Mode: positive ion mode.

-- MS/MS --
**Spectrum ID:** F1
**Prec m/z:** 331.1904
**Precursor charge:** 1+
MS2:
81.0701  206 C6H9+
93.0700  139 C7H9+
95.0492  111 C6H7O+
95.0857  163 C7H11+
105.0700  179 C8H9+
107.0856  175 C8H11+
109.0647  175 C7H9O+
119.0857  184 C9H11+
121.1013  144 C9H13+
123.0805  114 C8H11O+
131.0856  126 C10H11+
133.1011  227
135.0805  150 C9H11O+
145.1013  152
147.1170  125 C11H15+
149.0963  124 C10H13O+
151.0758  152 C9H11O2+
157.1014  135 C12H13+
159.0806  124 C11H11O+
159.1171  194 C12H15+
161.0961  184 C11H13O+
171.1169  153 C13H15+
173.0962  114 C12H13O+
175.1120  118 C12H15O+
185.1324  130 C14H17+
187.1124  124 C13H15O+
189.1282  114 C13H17O+
191.1072  121 C12H15O2+
225.1645  133 C17H21+
229.1226  117 C15H17O2+
267.1761  160
271.1696  371 C18H23O2+ loss of C2H4O2
285.1852  383 C19H25O2+ loss of CH2O2
313.1799  497 C20H25O3+ loss of H2O
313.2164  114
331.1900  1000 C20H27O4+ precursor
Call: The ion is C20H27O4+. RT = 578 s

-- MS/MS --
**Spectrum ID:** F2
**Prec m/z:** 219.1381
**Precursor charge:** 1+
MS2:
79.0546  19 C6H7+
81.0701  48 C6H9+
91.0542  33 C7H7+
93.0700  40 C7H9+
95.0856  71 C7H11+
97.0285  26
105.0700  56 C8H9+
107.0857  25 C8H11+
109.0649  28
109.1013  21 C8H13+
117.0699  37 C9H9+
119.0855  51 C9H11+
121.1012  26 C9H13+ loss of C5H6O2
131.0857  108 C10H11+ loss of C4H8O2
133.1014  45
135.0804  19 C9H11O+ loss of C5H8O
137.0600  14 C8H9O2+ loss of C6H10
145.0647  14 C10H9O+ loss of C4H10O
145.1012  87
147.1170  22 C11H15+ loss of C3H4O2
149.0595  24 C9H9O2+ loss of C5H10
149.0962  14 C10H13O+ loss of C4H6O
157.1018  18 C12H13+ loss of C2H6O2
159.0805  25 C11H11O+ loss of C3H8O
159.1170  85 C12H15+ loss of C2H4O2
163.0756  35 C10H11O2+ loss of C4H8
173.0965  22 C12H13O+ loss of C2H6O
173.1326  202 C13H17+ loss of CH2O2
177.0910  19 C11H13O2+ loss of C3H6
177.1272  15 C12H17O+ loss of C2H2O
183.1169  26 C14H15+ loss of 2 H2O
191.1067  19 C12H15O2+ loss of C2H4
191.1436  24 C13H19O+ loss of CO
201.1274  89 C14H17O+ loss of H2O
201.1641  18
219.1383  1000 C14H19O2+ precursor
Call: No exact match. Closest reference: parthenolide, C=C1C(=O)OC2C1CCC(C)=CCCC1(C)OC21 ([M+H-H2O]+ 231.1380), shifted by -12.0000 (-C). That gives C14H19O2+. Treat the relationship as a lead only. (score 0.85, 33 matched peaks). RT = 583 s

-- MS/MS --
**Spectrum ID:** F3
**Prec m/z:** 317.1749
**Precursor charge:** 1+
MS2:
81.0701  190 C6H9+
93.0699  242 C7H9+
95.0493  168 C6H7O+
95.0855  269 C7H11+
105.0336  608 C7H5O+
105.0699  307 C8H9+
107.0856  527 C8H11+
109.1012  256 C8H13+
119.0856  324 C9H11+
121.1013  266 C9H13+
131.0853  199 C10H11+
133.1013  296
135.0805  180 C9H11O+
145.1014  277
147.1173  224 C11H15+
153.0911  171 C9H13O2+
157.1016  199 C12H13+
159.1169  294 C12H15+
161.0962  195 C11H13O+
161.1328  257 C12H17+
171.1166  249 C13H15+
173.1327  182 C13H17+
183.1172  178 C14H15+
187.1119  198 C13H15O+
197.1328  195 C15H17+
201.1273  182 C14H17O+
215.1433  182 C15H19O+
239.1801  163 C18H23+ loss of CH2O4
253.1592  208 C18H21O+ loss of CH2O2 + H2O
257.1531  202 C17H21O2+ loss of C2H4O2
257.1901  334
271.1696  361 C18H23O2+ loss of CH2O2
285.1574  170
299.1645  473 C19H23O3+ loss of H2O
299.2007  457
317.1744  1000 C19H25O4+ precursor
Call: The ion is C19H25O4+. RT = 573 s

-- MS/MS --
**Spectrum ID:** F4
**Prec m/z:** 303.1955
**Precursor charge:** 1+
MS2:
81.0700  125 C6H9+
93.0700  125 C7H9+
95.0492  100
95.0856  170 C7H11+
105.0699  150 C8H9+
107.0854  171 C8H11+
109.0646  112 C7H9O+
109.1014  150 C8H13+
119.0855  181 C9H11+
121.1012  134 C9H13+
123.0805  149 C8H11O+
133.1014  134
135.1171  104 C10H15+
145.1015  133
147.1172  101 C11H15+
151.0755  159 C9H11O2+
157.1012  109 C12H13+
159.1170  159 C12H15+
161.0962  135 C11H13O+
173.0967  106 C12H13O+
173.1323  132 C13H17+
175.1119  109 C12H15O+
183.1169  149 C14H15+
185.1325  100 C14H17+
187.1118  112 C13H15O+
189.1274  122 C13H17O+
207.1387  106
211.1485  100 C16H19+ loss of C3H8O3
243.1376  108 C16H19O2+ loss of C3H8O
243.1742  135 C17H23O+ loss of C2H4O2
257.1548  151 C17H21O2+ loss of C2H6O
257.1894  150 C18H25O+ loss of CH2O2
267.1754  120 C19H23O+ loss of 2 H2O
285.1500  129
285.1854  492 C19H25O2+ loss of H2O
303.1966  1000 C19H27O3+ precursor
Call: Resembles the [M+H]+ spectrum of parthenolide (C=C1C(=O)OC2C1CCC(C)=CCCC1(C)OC21, m/z 249.1485); the precursor differs by +C4H6. Likely C19H26O3, observed as [M+H]+. Treat the relationship as a lead only. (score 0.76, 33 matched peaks). RT = 587 s

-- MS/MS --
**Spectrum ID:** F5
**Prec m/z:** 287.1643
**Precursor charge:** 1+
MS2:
93.0700  69 C7H9+
95.0855  42 C7H11+
97.0648  44 C6H9O+
105.0698  66 C8H9+
107.0858  47 C8H11+
109.0649  73 C7H9O+
119.0859  56 C9H11+
121.0648  127 C8H9O+
121.1012  108 C9H13+
131.0858  47 C10H11+
133.1014  63
137.0961  76 C9H13O+
143.0855  41 C11H11+
145.0650  50 C10H9O+
145.1012  70
149.0963  344 C10H13O+
157.1012  89 C12H13+
159.0815  45 C11H11O+
159.1170  151 C12H15+
169.1012  49 C13H13+
171.1169  50 C13H15+
172.0883  79
179.1067  63 C11H15O2+
183.1170  79 C14H15+
185.1328  95 C14H17+
187.1118  360 C13H15O+
199.1486  55 C15H19+ loss of C3H4O3
201.1275  105 C14H17O+ loss of C4H6O2
211.1121  116 C15H15O+ loss of C3H8O2
227.1430  99 C16H19O+ loss of C2H4O2
229.1226  1000 C15H17O2+ loss of C3H6O
241.1629  55
245.1541  71 C16H21O2+ loss of C2H2O
269.1542  122 C18H21O2+ loss of H2O
269.1902  50
287.1643  675 C18H23O3+ precursor
Call: The ion is C18H23O3+. RT = 570 s

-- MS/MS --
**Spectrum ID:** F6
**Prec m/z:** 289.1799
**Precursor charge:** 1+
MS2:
81.0701  133 C6H9+
83.0494  168 C5H7O+
95.0856  174 C7H11+
107.0854  180 C8H11+
109.0651  189 C7H9O+
109.1012  145 C8H13+
119.0857  163 C9H11+
121.1014  160 C9H13+
131.0857  151 C10H11+
133.1009  154
135.0804  123 C9H11O+
137.0964  112 C9H13O+
145.1013  276
147.0809  119 C10H11O+
149.0598  191 C9H9O2+
157.1011  164 C12H13+
159.0808  120 C11H11O+
159.1171  298 C12H15+
161.0963  146 C11H13O+
171.1170  422 C13H15+
173.0962  195 C12H13O+
173.1334  115 C13H17+
183.1171  186 C14H15+
185.1330  161 C14H17+
187.1115  197 C13H15O+
189.1279  132 C13H17O+
211.1480  159 C16H19+ loss of C2H6O3
215.1066  152 C14H15O2+ loss of C4H10O
225.1645  145 C17H21+ loss of CH2O2 + H2O
229.1240  128
229.1588  405 C16H21O+ loss of C2H4O2
231.1376  164 C15H19O2+ loss of C3H6O
243.1756  230 C17H23O+ loss of CH2O2
271.1339  120
271.1696  623 C18H23O2+ loss of H2O
289.1803  1000 C18H25O3+ precursor
Call: The ion is C18H25O3+. RT = 567 s

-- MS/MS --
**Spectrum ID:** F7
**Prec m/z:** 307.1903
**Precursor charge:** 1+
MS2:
81.0702  153 C6H9+
85.0649  145 C5H9O+
93.0699  160 C7H9+
95.0855  389 C7H11+
97.0648  278 C6H9O+
105.0699  134 C8H9+
107.0855  267 C8H11+
109.0648  218 C7H9O+
109.1015  167 C8H13+
113.0961  566 C7H13O+
119.0855  209 C9H11+
121.1012  200 C9H13+
123.0805  140 C8H11O+
133.1011  178
135.0805  129 C9H11O+
145.1013  221
147.1170  154 C11H15+
149.0965  130 C10H13O+
155.1067  1000 C9H15O2+
159.1172  219 C12H15+
161.0962  158 C11H13O+
161.1326  129 C12H17+
171.1170  159 C13H15+
173.1328  178 C13H17+
185.1325  217 C14H17+
187.1118  154 C13H15O+
187.1484  146 C14H19+
203.1425  187 C14H19O+
205.1223  235 C13H17O2+
229.1589  143 C16H21O+ loss of C2H6O3
231.1385  151 C15H19O2+ loss of C3H8O2
249.1488  258 C15H21O3+ loss of C3H6O
261.1852  770 C17H25O2+ loss of CH2O2
275.1652  147 C17H23O3+ loss of CH4O
289.1801  416 C18H25O3+ loss of H2O
307.1897  586 C18H27O4+ precursor
Call: The ion is C18H27O4+. RT = 590 s

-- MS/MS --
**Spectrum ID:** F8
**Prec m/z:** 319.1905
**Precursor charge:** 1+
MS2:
81.0701  148 C6H9+
95.0856  250 C7H11+
97.0649  149 C6H9O+
105.0699  161 C8H9+
107.0859  256 C8H11+
109.0651  174 C7H9O+
109.1014  245 C8H13+
119.0856  295 C9H11+
121.1013  210 C9H13+
131.0855  165 C10H11+
133.1013  245
135.0809  178 C9H11O+
145.1013  260
147.1171  167 C11H15+
149.0963  153 C10H13O+
155.1066  207 C9H15O2+
157.1015  210 C12H13+
159.1174  237 C12H15+
161.0962  146 C11H13O+
171.1171  217 C13H15+
173.1321  154 C13H17+
175.1118  174 C12H15O+
185.1328  177 C14H17+
199.1116  192 C14H15O+
199.1480  151 C15H19+
203.1073  148 C13H15O2+
213.1641  160 C16H21+
217.1229  207 C14H17O2+
241.1589  159 C17H21O+ loss of C2H6O3
255.1751  254 C18H23O+ loss of CH2O2 + H2O
259.1711  182
273.1851  446 C18H25O2+ loss of CH2O2
283.1696  261 C19H23O2+ loss of 2 H2O
301.1802  682 C19H25O3+ loss of H2O
301.2165  388
319.1905  1000 C19H27O4+ precursor
Call: The ion is C19H27O4+. RT = 569 s

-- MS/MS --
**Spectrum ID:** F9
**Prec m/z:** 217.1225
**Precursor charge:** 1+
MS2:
79.0544  52 C6H7+
91.0543  62 C7H7+
93.0700  37 C7H9+
95.0493  37 C6H7O+
97.0285  222 C5H5O2+
99.0442  73 C5H7O2+
105.0700  142 C8H9+
107.0857  59 C8H11+
117.0701  48 C9H9+
119.0856  83 C9H11+ loss of C5H6O2
123.0440  74 C7H7O2+ loss of C7H10
125.0598  74 C7H9O2+ loss of C7H8
129.0701  77 C10H9+ loss of C4H8O2
131.0857  68 C10H11+ loss of C4H6O2
133.1012  150
143.0857  94 C11H11+ loss of C3H6O2
145.1012  64
147.0440  40 C9H7O2+ loss of C5H10
147.0805  40 C10H11O+ loss of C4H6O
147.1171  115 C11H15+ loss of C3H2O2
156.0938  37 C12H12+•
157.1013  109 C12H13+ loss of C2H4O2
161.0601  50 C10H9O2+ loss of C4H8
161.0964  70 C11H13O+ loss of C3H4O
171.1169  156 C13H15+ loss of CH2O2
173.1324  40 C13H17+ loss of CO2
174.0681  62 C11H10O2+•
175.0756  104 C11H11O2+ loss of C3H6
175.1115  57 C12H15O+ loss of C2H2O
187.0758  40 C12H11O2+ loss of C2H6
188.0829  51 C12H12O2+•
189.0907  42 C12H13O2+ loss of C2H4
189.1275  63 C13H17O+ loss of CO
199.1121  138 C14H15O+ loss of H2O
199.1480  45
217.1226  1000 C14H17O2+ precursor
Call: The ion is C14H17O2+. RT = 587 s

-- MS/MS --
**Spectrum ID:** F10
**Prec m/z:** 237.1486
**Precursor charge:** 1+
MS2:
81.0701  131 C6H9+
93.0700  147 C7H9+
95.0855  133 C7H11+
99.0441  119 C5H7O2+
105.0700  238 C8H9+
107.0856  228 C8H11+
109.0649  124 C7H9O+
109.1013  117 C8H13+
119.0858  319 C9H11+
121.1013  455 C9H13+
123.1168  151 C9H15+
131.0855  285 C10H11+
133.1013  446
135.0804  160 C9H11O+
135.1170  223 C10H15+
137.0965  141 C9H13O+
145.1013  164
147.1166  100 C11H15+ loss of C3H6O3
149.0964  176 C10H13O+ loss of C4H8O2
149.1326  181 C11H17+ loss of C3H4O3
151.1120  130 C10H15O+ loss of C4H6O2
159.1170  798 C12H15+ loss of C2H6O3
161.1326  746 C12H17+ loss of C2H4O3
163.0755  125 C10H11O2+ loss of C4H10O
163.1118  184 C11H15O+ loss of C3H6O2
173.1327  694 C13H17+ loss of CH2O2 + H2O
177.0914  123 C11H13O2+ loss of C3H8O
177.1275  602 C12H17O+ loss of C2H4O2
179.1069  115 C11H15O2+ loss of C3H6O
187.1117  168 C13H15O+ loss of CH6O2
191.1431  635 C13H19O+ loss of CH2O2
201.1280  150 C14H17O+ loss of 2 H2O
205.1226  992 C13H17O2+ loss of CH4O
219.1382  1000 C14H19O2+ loss of H2O
219.1710  130
237.1482  950 C14H21O3+ precursor
Call: Likely formula C14H20O3 ([M+H]+, ion C14H21O3+). RT = 570 s

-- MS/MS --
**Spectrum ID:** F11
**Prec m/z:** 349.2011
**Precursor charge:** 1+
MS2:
81.0701  250 C6H9+
93.0699  282 C7H9+
95.0857  472 C7H11+
105.0700  262 C8H9+
107.0854  403 C8H11+
109.0648  319 C7H9O+
109.1014  374 C8H13+
119.0857  371 C9H11+
121.0650  195 C8H9O+
121.1015  327 C9H13+
123.0805  201 C8H11O+
131.0857  250 C10H11+
133.1013  403
135.0803  317 C9H11O+
145.1012  287
147.1168  259 C11H15+
155.1069  270 C9H15O2+
157.1021  230 C12H13+
159.1171  382 C12H15+
161.0965  236 C11H13O+
171.1167  220 C13H15+
173.1326  250 C13H17+
175.1117  210 C12H15O+
183.1171  270 C14H15+
187.1120  201 C13H15O+
189.1275  404 C13H17O+
201.1274  215 C14H17O+
215.1073  214 C14H15O2+
215.1434  194 C15H19O+
243.1752  199 C17H23O+
271.1688  346 C18H23O2+ loss of C2H6O3
285.1851  362 C19H25O2+ loss of CH2O2 + H2O
303.1966  320 C19H27O3+ loss of CH2O2
313.1802  349 C20H25O3+ loss of 2 H2O
331.1910  579 C20H27O4+ loss of H2O
349.2024  1000 C20H29O5+ precursor
Call: Likely formula C20H28O5 ([M+H]+, ion C20H29O5+). RT = 569 s

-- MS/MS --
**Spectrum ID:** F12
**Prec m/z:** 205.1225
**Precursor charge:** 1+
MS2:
79.0545  68 C6H7+
81.0702  35 C6H9+
91.0543  171 C7H7+
93.0699  83 C7H9+
95.0492  60 C6H7O+
95.0856  24
103.0543  26 C8H7+
105.0700  111 C8H9+
107.0492  203 C7H7O+ loss of C6H10O
107.0857  65 C8H11+ loss of C5H6O2
117.0700  102 C9H9+ loss of C4H8O2
119.0857  60 C9H11+ loss of C4H6O2
121.0648  115 C8H9O+ loss of C5H8O
121.1012  40 C9H13+ loss of C4H4O2
123.0440  34 C7H7O2+ loss of C6H10
123.0806  19
131.0856  123 C10H11+ loss of C3H6O2
133.1014  22
135.0442  55 C8H7O2+ loss of C5H10
135.0805  122 C9H11O+ loss of C4H6O
135.1170  20
137.0600  46 C8H9O2+ loss of C5H8
144.0936  28
145.0654  28 C10H9O+ loss of C3H8O
145.1013  76
147.0807  24
147.1167  26 C11H15+ loss of C2H2O2
149.0599  626 C9H9O2+ loss of C4H8
149.0960  35 C10H13O+ loss of C3H4O
159.0819  23
159.1170  298 C12H15+ loss of CH2O2
163.0755  292 C10H11O2+ loss of C3H6
163.1116  49 C11H15O+ loss of C2H2O
177.1272  46 C12H17O+ loss of CO
187.1118  166 C13H15O+ loss of H2O
205.1225  1000 C13H17O2+ precursor
Call: The ion is C13H17O2+. RT = 571 s

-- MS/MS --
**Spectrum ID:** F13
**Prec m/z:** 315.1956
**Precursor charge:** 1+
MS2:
81.0701  119 C6H9+
93.0701  131 C7H9+
95.0856  153 C7H11+
105.0700  115 C8H9+
107.0855  155 C8H11+
109.0649  93 C7H9O+
109.1014  105 C8H13+
119.0855  178 C9H11+
121.1014  167 C9H13+
133.1013  159
143.0858  131 C11H11+
145.1010  156
147.0807  92 C10H11O+
147.1167  132 C11H15+
149.0965  121 C10H13O+
157.1015  145 C12H13+
159.0806  93 C11H11O+
159.1170  133 C12H15+
161.0962  93 C11H13O+
171.1171  168 C13H15+
173.0961  123 C12H13O+
173.1326  110 C13H17+
185.1329  104 C14H17+
189.1279  88 C13H17O+
195.1164  119 C15H15+
197.1326  97
209.1325  113 C16H17+
213.1278  108 C15H17O+
237.1642  102 C18H21+ loss of C2H6O3
241.1228  116 C16H17O2+ loss of C4H10O
251.1796  108
255.1752  130
269.1903  153 C19H25O+ loss of CH2O2
297.1495  96
297.1852  422 C20H25O2+ loss of H2O
315.1957  1000 C20H27O3+ precursor
Call: Level 3: related to the [M+H-H2O]+ ion of 7-hydroxy-10-(hydroxymethyl)-4,8,11,15-tetramethylbicyclo[11.2.0]pentadeca-4,8,14-trien-6-one, CC1=CC(=O)C(O)C(C)=CC(CO)C(C)CC2C=C(C)C2CC1, with +O -H2 (+13.9793 Da). Ion formula C20H27O3+. Treat the relationship as a lead only. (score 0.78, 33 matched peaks). RT = 581 s

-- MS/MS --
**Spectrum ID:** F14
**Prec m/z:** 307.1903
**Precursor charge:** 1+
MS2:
81.0701  211 C6H9+
93.0700  178 C7H9+
95.0857  289 C7H11+
97.0650  188 C6H9O+
105.0698  209 C8H9+
107.0856  328 C8H11+
109.0650  240 C7H9O+
109.1010  240 C8H13+
119.0857  300 C9H11+
121.0647  202 C8H9O+
121.1013  625 C9H13+
123.0802  237 C8H11O+
133.1013  274
135.0803  189 C9H11O+
137.0598  177 C8H9O2+
145.1015  290
147.1170  259 C11H15+
149.0964  323 C10H13O+
159.1173  281 C12H15+
161.1326  214 C12H17+
163.1124  187 C11H15O+
167.0704  773 C9H11O3+
173.1325  193 C13H17+
175.1122  205 C12H15O+
185.1324  191 C14H17+
187.1121  209 C13H15O+
187.1480  179 C14H19+
189.1272  234 C13H17O+
191.0700  241 C11H11O3+
205.1228  213 C13H17O2+
243.1742  273 C17H23O+ loss of CH2O2 + H2O
247.1692  262 C16H23O2+ loss of C2H4O2
261.1855  300 C17H25O2+ loss of CH2O2
271.1696  278 C18H23O2+ loss of 2 H2O
289.1805  1000 C18H25O3+ loss of H2O
307.1903  800 C18H27O4+ precursor
Call: The ion is C18H27O4+. RT = 580 s

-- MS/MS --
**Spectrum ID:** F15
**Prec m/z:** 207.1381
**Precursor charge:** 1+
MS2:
81.0702  76 C6H9+
85.0286  52 C4H5O2+
85.0651  58 C5H9O+
91.0542  97 C7H7+
93.0701  114 C7H9+
95.0492  74 C6H7O+
95.0856  99 C7H11+
105.0700  187 C8H9+
107.0855  182 C8H11+
109.0285  47 C6H5O2+ loss of C7H14
109.0648  95 C7H9O+ loss of C6H10O
109.1011  68 C8H13+ loss of C5H6O2
119.0856  304 C9H11+ loss of C4H8O2
121.1013  188 C9H13+ loss of C4H6O2
123.0806  175 C8H11O+ loss of C5H8O
123.1169  55 C9H15+ loss of C4H4O2
131.0857  52 C10H11+ loss of C3H8O2
133.0649  60 C9H9O+ loss of C4H10O
133.1012  178
137.0596  72 C8H9O2+ loss of C5H10
137.0965  75 C9H13O+ loss of C4H6O
145.1018  69
147.0806  199 C10H11O+ loss of C3H8O
147.1168  308 C11H15+ loss of C2H4O2
149.0963  553 C10H13O+ loss of C3H6O
149.1322  90 C11H17+ loss of C2H2O2
151.0753  123 C9H11O2+ loss of C4H8
161.0964  271 C11H13O+ loss of C2H6O
161.1327  308 C12H17+ loss of CH2O2
165.0914  46 C10H13O2+ loss of C3H6
165.1277  183 C11H17O+ loss of C2H2O
171.1172  69 C13H15+ loss of 2 H2O
179.1432  46 C12H19O+ loss of CO
189.0912  441
189.1277  198 C13H17O+ loss of H2O
207.1383  1000 C13H19O2+ precursor
Call: The ion is C13H19O2+. RT = 570 s

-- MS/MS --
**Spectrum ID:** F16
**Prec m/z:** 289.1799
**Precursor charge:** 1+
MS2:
81.0700  105 C6H9+
93.0699  105 C7H9+
95.0856  169 C7H11+
105.0701  122 C8H9+
107.0857  185 C8H11+
109.0650  144 C7H9O+
109.1012  151 C8H13+
119.0857  190 C9H11+
121.1012  155 C9H13+
123.0803  117 C8H11O+
131.0858  147 C10H11+
133.1012  159
135.0808  111 C9H11O+
145.1014  181
147.1170  121 C11H15+
151.1120  101 C10H15O+
157.1013  118 C12H13+
159.1168  181 C12H15+
161.0961  118 C11H13O+
161.1328  152 C12H17+
169.1012  106 C13H13+
171.1169  257 C13H15+
173.0961  173 C12H13O+
173.1327  148 C13H17+
175.1123  101 C12H15O+
185.1327  129 C14H17+
187.1118  127 C13H15O+
187.1479  151 C14H19+
189.1275  403 C13H17O+
201.1273  112 C14H17O+ loss of C4H8O2
215.1430  110 C15H19O+ loss of C3H6O2
229.1583  222 C16H21O+ loss of C2H4O2
231.1384  115 C15H19O2+ loss of C3H6O
243.1744  213 C17H23O+ loss of CH2O2
271.1695  458 C18H23O2+ loss of H2O
289.1800  1000 C18H25O3+ precursor
Call: The ion is C18H25O3+. RT = 589 s

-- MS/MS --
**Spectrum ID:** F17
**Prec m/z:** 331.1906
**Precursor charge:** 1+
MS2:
81.0700  147 C6H9+
93.0699  146 C7H9+
95.0854  131 C7H11+
105.0697  164 C8H9+
107.0855  243 C8H11+
109.1012  189 C8H13+
119.0855  174 C9H11+
121.1014  131 C9H13+
123.1170  147 C9H15+
131.0857  161 C10H11+
133.1011  163
145.1011  189
149.0960  165 C10H13O+
151.0753  192 C9H11O2+
151.1118  149 C10H15O+
157.1015  145 C12H13+
159.1171  137 C12H15+
161.0964  133 C11H13O+
171.1171  218 C13H15+
173.0964  126 C12H13O+
183.1172  126 C14H15+
185.1326  174 C14H17+
193.0857  288 C11H13O3+
195.1168  133 C15H15+
197.1330  128 C15H17+
209.1328  185 C16H17+
211.1126  135 C15H15O+
229.1225  142 C15H17O2+
255.1380  157 C17H19O2+ loss of C3H8O2
267.1749  191 C19H23O+ loss of CH2O2 + H2O
271.1693  195 C18H23O2+ loss of C2H4O2
285.1851  275 C19H25O2+ loss of CH2O2
295.1693  231 C20H23O2+ loss of 2 H2O
313.1804  517 C20H25O3+ loss of H2O
314.1833  148
331.1899  1000 C20H27O4+ precursor
Call: The ion is C20H27O4+. RT = 572 s

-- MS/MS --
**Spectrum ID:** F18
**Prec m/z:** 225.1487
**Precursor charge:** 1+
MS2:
81.0701  237 C6H9+
83.0494  284 C5H7O+
93.0700  188 C7H9+
95.0856  417 C7H11+
97.1013  102 C7H13+
99.0441  381 C5H7O2+
99.0804  123 C6H11O+
105.0699  219 C8H9+
107.0856  481 C8H11+
109.0648  177 C7H9O+
109.1013  301 C8H13+
113.0959  108 C7H13O+
119.0855  284 C9H11+
121.1012  1000 C9H13+
123.0805  415 C8H11O+
123.1169  216 C9H15+
125.0962  267 C8H13O+
127.0754  115 C7H11O2+ loss of C6H10O
133.1013  161
135.1172  123 C10H15+ loss of C3H6O3
137.0964  119 C9H13O+ loss of C4H8O2
137.1325  238 C10H17+ loss of C3H4O3
139.1120  286 C9H15O+ loss of C4H6O2
147.1170  318 C11H15+ loss of C2H6O3
149.0962  224 C10H13O+ loss of C3H8O2
149.1326  373 C11H17+ loss of C2H4O3
151.0756  114 C9H11O2+ loss of C4H10O
151.1117  209 C10H15O+ loss of C3H6O2
161.1327  188 C12H17+ loss of CH2O2 + H2O
165.0911  127 C10H13O2+ loss of C3H8O
165.1278  253 C11H17O+ loss of C2H4O2
167.1070  105 C10H15O2+ loss of C3H6O
179.1431  140 C12H19O+ loss of CH2O2
189.1275  216 C13H17O+ loss of 2 H2O
207.1380  702 C13H19O2+ loss of H2O
225.1470  481 C13H21O3+ precursor
Call: Likely formula C13H20O3 ([M+H]+, ion C13H21O3+). RT = 568 s

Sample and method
Source given for the study: environmental samples
Mass spectrometer: Q Exactive
Preparation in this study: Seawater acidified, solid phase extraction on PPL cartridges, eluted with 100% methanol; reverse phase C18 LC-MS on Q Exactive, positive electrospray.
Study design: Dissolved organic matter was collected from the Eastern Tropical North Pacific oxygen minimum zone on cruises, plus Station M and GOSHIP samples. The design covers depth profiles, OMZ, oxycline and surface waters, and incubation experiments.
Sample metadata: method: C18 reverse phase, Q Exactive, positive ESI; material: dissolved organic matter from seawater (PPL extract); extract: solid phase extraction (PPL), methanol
Title: Lab ETNP 2017 and 2018
